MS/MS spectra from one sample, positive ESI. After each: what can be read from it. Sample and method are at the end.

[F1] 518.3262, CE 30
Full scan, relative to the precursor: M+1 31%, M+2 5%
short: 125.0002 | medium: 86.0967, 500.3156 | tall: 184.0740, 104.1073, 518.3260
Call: LPC 18:3, C26H48NO7P, [M+H]+; lysophosphatidylcholine by its class-specific fragments. Retention 57 s.
Assigned peaks: 86.0967: C5H12N+ | 104.1073: C5H14NO+ | 125.0002: C2H6O4P+ | 184.0740: C5H15NO4P+ | 500.3156: C26H47NO6P+ loss of H2O | 518.3260: precursor

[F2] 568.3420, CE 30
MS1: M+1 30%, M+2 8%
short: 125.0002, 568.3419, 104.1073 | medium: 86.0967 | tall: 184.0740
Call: [M+H]+ of LPC 22:6, C30H50NO7P (rule-based lipid annotation). The chain is known only by its carbons and double bonds. Retention 63 s.
Assigned peaks: 86.0967: C5H12N+ | 125.0002: C2H6O4P+ | 184.0740: C5H15NO4P+ | 568.3419: precursor

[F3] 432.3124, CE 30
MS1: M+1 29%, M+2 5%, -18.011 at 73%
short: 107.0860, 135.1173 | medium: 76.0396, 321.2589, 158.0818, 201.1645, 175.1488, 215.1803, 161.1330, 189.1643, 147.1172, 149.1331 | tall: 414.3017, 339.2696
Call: Ion formula C26H42NO4+; adduct and structure open. Likely class: Steroids and steroid derivatives. Possibly formed in the source. Retention 36 s.
Assigned peaks: 76.0396: C2H6NO2+ | 107.0860: C8H11+ | 135.1173: C10H15+ | 147.1172: C11H15+ | 149.1331: C11H17+ | 158.0818: C7H12NO3+ | 161.1330: C12H17+ | 175.1488: C13H19+ | 189.1643: C14H21+ | 201.1645: C15H21+ | 215.1803: C16H23+ | 321.2589: C24H33+ | 339.2696: C24H35O+ loss of C2H7NO3 | 414.3017: C26H40NO3+ loss of H2O

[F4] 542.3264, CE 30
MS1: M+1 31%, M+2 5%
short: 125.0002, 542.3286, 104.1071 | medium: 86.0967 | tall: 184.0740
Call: Ion formula C28H49NO7P+; adduct and structure open. Retention 46 s.
Assigned peaks: 86.0967: C5H12N+ | 184.0740: C5H15NO4P+ | 542.3286: precursor

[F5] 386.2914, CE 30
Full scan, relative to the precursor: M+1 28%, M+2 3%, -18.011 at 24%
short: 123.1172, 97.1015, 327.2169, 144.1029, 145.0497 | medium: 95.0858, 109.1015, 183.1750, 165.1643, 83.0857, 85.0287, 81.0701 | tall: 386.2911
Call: Ion formula C21H40NO5+; adduct and structure open. Retention 39 s.
Assigned peaks: 81.0701: C6H9+ | 83.0857: C6H11+ | 85.0287: C4H5O2+ | 95.0858: C7H11+ | 97.1015: C7H13+ | 109.1015: C8H13+ | 123.1172: C9H15+ | 144.1029: C7H14NO2+ | 145.0497: C6H9O4+ | 165.1643: C12H21+ | 183.1750: C12H23O+ | 327.2169: C18H31O5+ loss of C3H9N | 386.2911: precursor

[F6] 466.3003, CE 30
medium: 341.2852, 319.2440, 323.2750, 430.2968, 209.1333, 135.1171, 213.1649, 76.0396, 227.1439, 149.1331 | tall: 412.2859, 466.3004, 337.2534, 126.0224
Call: Taurolithocholic acid, CC(CCC(=O)NCCS(=O)(=O)O)C1CCC2C3CCC4CC(O)CCC4(C)C3CCC12C or a close isomer (C26H45NO5S, [M+H-H2O]+). Retention 34 s.
Ranked candidates for C26H45NO5S [M+H-H2O]+: Taurolithocholic acid, CC(CCC(=O)NCCS(=O)(=O)O)C1CCC2C3CCC4CC(O)CCC4(C)C3CCC12C: 0.18 | CC(CCC(=O)NCCS(=O)(=O)O)C1CCC2C3CCC4CC(O)CCC4(C)C3CC(C)C12: 0.05 | CC1CCC2(C)C(C1)CC(O)C1C3CCC(C(C)CCC(=O)NCCS(=O)(=O)O)C3CCC12: 0.05 | other: 0.72
Assigned peaks: 76.0396: C2H6NO2+ | 126.0224: C2H8NO3S+ | 135.1171: C10H15+ | 149.1331: C11H17+ | 209.1333: C16H17+ | 213.1649: C16H21+ | 227.1439: C16H19O+ | 319.2440: C24H31+ | 323.2750: C24H35+ | 337.2534: C24H33O+ | 341.2852: C24H37O+ | 412.2859: C26H38NO3+ loss of H6OS | 430.2968: C26H40NO4+ loss of H4S | 466.3004: precursor

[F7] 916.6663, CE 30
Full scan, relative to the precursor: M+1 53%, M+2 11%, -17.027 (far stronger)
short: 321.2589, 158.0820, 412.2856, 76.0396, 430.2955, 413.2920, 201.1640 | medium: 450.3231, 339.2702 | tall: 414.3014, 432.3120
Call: Ion formula C52H90N3O10+; adduct and structure open. This ion alone may not settle the call. Retention 36 s.
Assigned peaks: 158.0820: C7H12NO3+ | 321.2589: C24H33+ | 339.2702: C24H35O+ | 412.2856: C26H38NO3+ | 414.3014: C26H40NO3+ | 432.3120: C26H42NO4+ | 450.3231: C26H44NO5+

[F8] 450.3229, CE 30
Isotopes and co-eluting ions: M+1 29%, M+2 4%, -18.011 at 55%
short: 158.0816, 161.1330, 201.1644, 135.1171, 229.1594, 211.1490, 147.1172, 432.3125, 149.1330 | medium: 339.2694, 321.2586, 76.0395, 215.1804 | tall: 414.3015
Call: Ion formula C26H44NO5+; adduct and structure open. Retention 38 s.
Assigned peaks: 76.0395: C2H6NO2+ | 135.1171: C10H15+ | 147.1172: C11H15+ | 149.1330: C11H17+ | 158.0816: C7H12NO3+ | 161.1330: C12H17+ | 201.1644: C15H21+ | 211.1490: C16H19+ | 215.1804: C16H23+ | 229.1594: C16H21O+ | 321.2586: C24H33+ | 339.2694: C24H35O+ | 414.3015: C26H40NO3+ loss of 2 H2O | 432.3125: C26H42NO4+ loss of H2O

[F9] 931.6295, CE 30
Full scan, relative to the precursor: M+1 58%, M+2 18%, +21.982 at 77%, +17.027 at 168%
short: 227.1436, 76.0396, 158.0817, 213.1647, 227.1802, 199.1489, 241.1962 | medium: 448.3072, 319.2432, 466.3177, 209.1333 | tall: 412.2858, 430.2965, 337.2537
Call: Ion formula C52H87N2O12+; adduct and structure open. Retention 31 s.
Ranked candidates for C26H43NO6 [2M+H]+: glycocholic acid, CC(CCC(=O)NCC(=O)O)C1CCC2C3C(O)CC4CC(O)CCC4(C)C3CC(O)C12C: 0.30 | CC(CCC(=O)NCC(=O)O)C1CCC2C3(O)CCC4CC(O)CCC4(C)C3CC(O)C12C: 0.08 | glycohyocholic acid, CC(CCC(=O)NCC(=O)O)C1CCC2C3C(O)C(O)C4CC(O)CCC4(C)C3CCC12C: 0.05 | other: 0.57
Assigned peaks: 76.0396: C2H6NO2+ | 158.0817: C7H12NO3+ | 209.1333: C16H17+ | 213.1647: C16H21+ | 227.1436: C16H19O+ | 319.2432: C24H31+ | 337.2537: C24H33O+ | 412.2858: C26H38NO3+ | 430.2965: C26H40NO4+ | 448.3072: C26H42NO5+ | 466.3177: C26H44NO6+

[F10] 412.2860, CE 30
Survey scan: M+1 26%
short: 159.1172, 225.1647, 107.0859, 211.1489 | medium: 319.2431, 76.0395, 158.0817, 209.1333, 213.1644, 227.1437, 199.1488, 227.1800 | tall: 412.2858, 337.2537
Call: Ion formula C26H38NO3+; adduct and structure open. Possibly formed in the source. Retention 31 s.
Assigned peaks: 76.0395: C2H6NO2+ | 107.0859: C8H11+ | 158.0817: C7H12NO3+ | 159.1172: C12H15+ | 199.1488: C15H19+ | 209.1333: C16H17+ | 211.1489: C16H19+ | 213.1644: C16H21+ | 225.1647: C17H21+ | 227.1437: C16H19O+ | 227.1800: C17H23+ | 319.2431: C24H31+ loss of C2H7NO3 | 337.2537: C24H33O+ loss of C2H5NO2 | 412.2858: precursor

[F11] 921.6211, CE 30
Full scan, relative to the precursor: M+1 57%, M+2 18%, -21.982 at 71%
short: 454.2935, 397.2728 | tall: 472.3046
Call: Ion formula C52H86N2NaO10+; adduct and structure open. Retention 39 s.
Assigned peaks: 472.3046: C26H43NNaO5+

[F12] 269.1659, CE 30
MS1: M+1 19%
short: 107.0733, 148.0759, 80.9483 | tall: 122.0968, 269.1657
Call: Ion C17H21N2O+, likely [M+H]+ of C17H20N2O; structure open. Likely class: Benzene and substituted derivatives. Retention 44 s.
Assigned peaks: 122.0968: C8H12N+ | 148.0759: C9H10NO+ | 269.1657: precursor

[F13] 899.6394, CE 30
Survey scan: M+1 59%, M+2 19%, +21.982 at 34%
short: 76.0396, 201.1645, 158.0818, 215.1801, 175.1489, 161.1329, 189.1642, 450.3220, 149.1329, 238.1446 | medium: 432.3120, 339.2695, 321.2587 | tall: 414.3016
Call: Ion formula C52H87N2O10+; adduct and structure open. Retention 36 s.
Ranked candidates for C26H43NO5 [2M+H]+: glycodeoxycholic acid, CC(CCC(=O)NCC(=O)O)C1CCC2C3CCC4CC(O)CCC4(C)C3CC(O)C12C: 0.30 | Glycoursodeoxycholic acid, CC(CCC(=O)NCC(=O)O)C1CCC2C3C(O)CC4CC(O)CCC4(C)C3CCC12C: 0.29 | Glycohyodeoxycholic acid, CC(CCC(=O)NCC(=O)O)C1CCC2C3CC(O)C4CC(O)CCC4(C)C3CCC12C: 0.04 | other: 0.37
Assigned peaks: 76.0396: C2H6NO2+ | 158.0818: C7H12NO3+ | 201.1645: C15H21+ | 215.1801: C16H23+ | 321.2587: C24H33+ | 339.2695: C24H35O+ | 414.3016: C26H40NO3+ | 432.3120: C26H42NO4+

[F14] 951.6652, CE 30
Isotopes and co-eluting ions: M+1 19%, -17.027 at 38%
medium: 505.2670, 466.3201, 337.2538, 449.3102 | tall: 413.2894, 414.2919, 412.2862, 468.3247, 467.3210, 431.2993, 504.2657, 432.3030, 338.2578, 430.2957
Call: No confident match or formula. Retention 31 s.

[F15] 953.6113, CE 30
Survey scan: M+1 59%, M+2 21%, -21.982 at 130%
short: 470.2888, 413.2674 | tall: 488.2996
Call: Ion formula C52H86N2NaO12+; adduct and structure open. Retention 31 s.
Assigned peaks: 470.2888: C26H41NNaO5+ | 488.2996: C26H43NNaO6+

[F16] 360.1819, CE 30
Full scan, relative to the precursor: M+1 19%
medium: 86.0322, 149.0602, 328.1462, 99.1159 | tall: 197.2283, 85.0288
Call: No annotation. Retention 45 s.

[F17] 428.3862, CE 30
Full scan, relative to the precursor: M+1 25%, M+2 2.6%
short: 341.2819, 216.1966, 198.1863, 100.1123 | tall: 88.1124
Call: Formula only (level 4): C24H49N3O3, [M+H]+. Retention 43 s.
Assigned peaks: 88.1124: C5H14N+ | 216.1966: C12H26NO2+ | 341.2819: C19H37N2O3+ loss of C5H13N

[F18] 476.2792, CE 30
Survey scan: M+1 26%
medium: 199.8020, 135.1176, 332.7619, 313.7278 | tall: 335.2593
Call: Lipid: LPE 18:3 (C23H42NO7P, [M+H]+). Retention 58 s.
Assigned peaks: 135.1176: C10H15+ | 335.2593: C21H35O3+

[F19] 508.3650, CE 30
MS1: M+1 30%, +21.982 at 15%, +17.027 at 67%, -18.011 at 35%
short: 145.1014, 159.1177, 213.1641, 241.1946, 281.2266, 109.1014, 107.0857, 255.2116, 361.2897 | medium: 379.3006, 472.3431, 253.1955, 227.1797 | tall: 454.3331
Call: Ion C29H50NO6+, likely [M+H]+ of C29H49NO6; structure open. Retention 41 s.
Ranked candidates for C29H49NO6 [M+H]+: CC(CCCC(C)C1CCC2C3C(O)CC4CC(O)CCC4(C)C3CC(O)C12C)C(=O)NCC(=O)O (in silico): 0.12 | other: 0.88
Assigned peaks: 145.1014: C11H13+ | 159.1177: C12H15+ | 213.1641: C16H21+ | 227.1797: C17H23+ | 253.1955: C19H25+ | 379.3006: C27H39O+ | 454.3331: C29H44NO3+ loss of 3 H2O | 472.3431: C29H46NO4+ loss of 2 H2O

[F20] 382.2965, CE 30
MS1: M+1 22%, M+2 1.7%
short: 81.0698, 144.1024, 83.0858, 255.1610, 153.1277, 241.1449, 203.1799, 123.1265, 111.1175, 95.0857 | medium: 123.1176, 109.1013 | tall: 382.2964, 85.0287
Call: Ion formula C22H40NO4+; adduct and structure open. Retention 43 s.
Assigned peaks: 81.0698: C6H9+ | 83.0858: C6H11+ | 85.0287: C4H5O2+ | 109.1013: C8H13+ | 123.1176: C9H15+ | 144.1024: C7H14NO2+ | 153.1277: C10H17O+ | 241.1449: C13H21O4+ | 382.2964: precursor

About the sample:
Species: Homo sapiens
Mass spectrometer: Thermo Q Exactive Plus Orbitrap
Time: time point 5
Material: jejunum lumen supernatant
Method: CSH, positive mode
This injection: factor: Time point 5
Study: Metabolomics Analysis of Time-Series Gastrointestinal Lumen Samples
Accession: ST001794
